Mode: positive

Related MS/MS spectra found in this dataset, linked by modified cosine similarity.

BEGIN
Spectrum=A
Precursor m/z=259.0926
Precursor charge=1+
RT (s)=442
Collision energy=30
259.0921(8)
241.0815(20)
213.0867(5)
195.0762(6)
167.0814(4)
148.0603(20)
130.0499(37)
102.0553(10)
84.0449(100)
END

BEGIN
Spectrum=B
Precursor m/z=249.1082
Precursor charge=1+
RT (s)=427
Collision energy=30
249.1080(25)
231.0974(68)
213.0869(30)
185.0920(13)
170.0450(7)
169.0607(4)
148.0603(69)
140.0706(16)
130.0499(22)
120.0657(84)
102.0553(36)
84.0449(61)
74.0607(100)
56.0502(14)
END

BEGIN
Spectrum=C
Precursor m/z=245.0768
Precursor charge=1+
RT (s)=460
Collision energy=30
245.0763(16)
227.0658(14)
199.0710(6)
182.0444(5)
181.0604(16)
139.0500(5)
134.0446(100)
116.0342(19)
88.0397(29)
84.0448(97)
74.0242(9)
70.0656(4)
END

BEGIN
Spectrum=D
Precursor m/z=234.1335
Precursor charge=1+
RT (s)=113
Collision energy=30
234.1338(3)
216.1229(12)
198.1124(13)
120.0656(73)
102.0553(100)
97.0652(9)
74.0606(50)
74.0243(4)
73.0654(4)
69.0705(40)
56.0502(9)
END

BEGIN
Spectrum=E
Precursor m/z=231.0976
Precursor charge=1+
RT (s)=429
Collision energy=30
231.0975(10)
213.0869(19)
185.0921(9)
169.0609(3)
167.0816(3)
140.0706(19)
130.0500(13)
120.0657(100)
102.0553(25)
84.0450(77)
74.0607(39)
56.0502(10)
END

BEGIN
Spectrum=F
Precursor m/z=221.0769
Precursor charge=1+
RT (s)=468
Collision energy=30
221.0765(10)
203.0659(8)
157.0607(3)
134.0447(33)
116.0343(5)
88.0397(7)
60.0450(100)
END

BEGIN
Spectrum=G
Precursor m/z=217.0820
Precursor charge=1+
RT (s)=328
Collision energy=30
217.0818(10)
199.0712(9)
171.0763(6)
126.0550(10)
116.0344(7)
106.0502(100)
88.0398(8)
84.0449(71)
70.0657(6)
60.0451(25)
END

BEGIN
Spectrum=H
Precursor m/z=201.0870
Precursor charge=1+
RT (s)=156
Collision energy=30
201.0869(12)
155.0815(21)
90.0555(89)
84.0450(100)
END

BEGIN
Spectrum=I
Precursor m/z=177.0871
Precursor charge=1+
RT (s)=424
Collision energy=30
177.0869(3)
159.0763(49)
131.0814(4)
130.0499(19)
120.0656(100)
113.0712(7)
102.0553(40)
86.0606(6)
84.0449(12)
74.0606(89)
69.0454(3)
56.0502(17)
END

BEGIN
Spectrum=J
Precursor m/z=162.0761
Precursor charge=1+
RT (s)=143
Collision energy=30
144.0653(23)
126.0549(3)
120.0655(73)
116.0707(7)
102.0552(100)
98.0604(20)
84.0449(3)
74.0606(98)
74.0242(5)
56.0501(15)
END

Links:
B - I: 72.0212 (+C3H4O2)
B - J: 87.0321 (+C3H5NO2)
E - I: 54.0105 (+C3H2O)
D - J: 72.0575 (+C4H8O)
E - G: 14.0156 (+CH2)
C - G: 27.9947 (+CO)
G - H: 15.9950 (+O)
C - F: 23.9999 (+C2)
A - C: 14.0158 (+CH2)

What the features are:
B: Neutral formula C9H16N2O6 ([M+H]+); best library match Glu-Thr, SMILES CC(O)C(N=C(O)C(N)CCC(=O)O)C(=O)O.
I: Composition C6H13N2O4+; not identified further. Likely class: Carboxylic acids and derivatives.
J: C6H12NO4+; most likely C6H11NO4 as [M+H]+. No structure assigned. Likely class: Carboxylic acids and derivatives.
E: Peaks explained: 120.0657 C4H10NO3+, 84.0450 C4H6NO+, 74.0607 C3H8NO+. Composition C9H15N2O5+; not identified further. Likely class: Carboxylic acids and derivatives. Co-elutes with B, which gives this ion as a fragment: possibly formed in the source.
D: Fragment formulas: 120.0656 C4H10NO3+, 102.0553 C4H8NO2+, 74.0606 C3H8NO+. C10H20NO5+; most likely C10H19NO5 as [M+H]+. No structure assigned. Likely class: Carboxylic acids and derivatives.
G: Composition C8H13N2O5+; not identified further. Likely class: Carboxylic acids and derivatives. Possibly formed in the source.
C: Composition C9H13N2O6+; not identified further.
H: Composition C8H13N2O4+; not identified further.
F: Assigned ions: 203.0659 C7H11N2O5+, 134.0447 C4H8NO4+, 60.0450 C2H6NO+. C7H13N2O6+; most likely C7H12N2O6 as [M+H]+. No structure assigned. Likely class: Carboxylic acids and derivatives.
A: Composition C10H15N2O6+; not identified further.
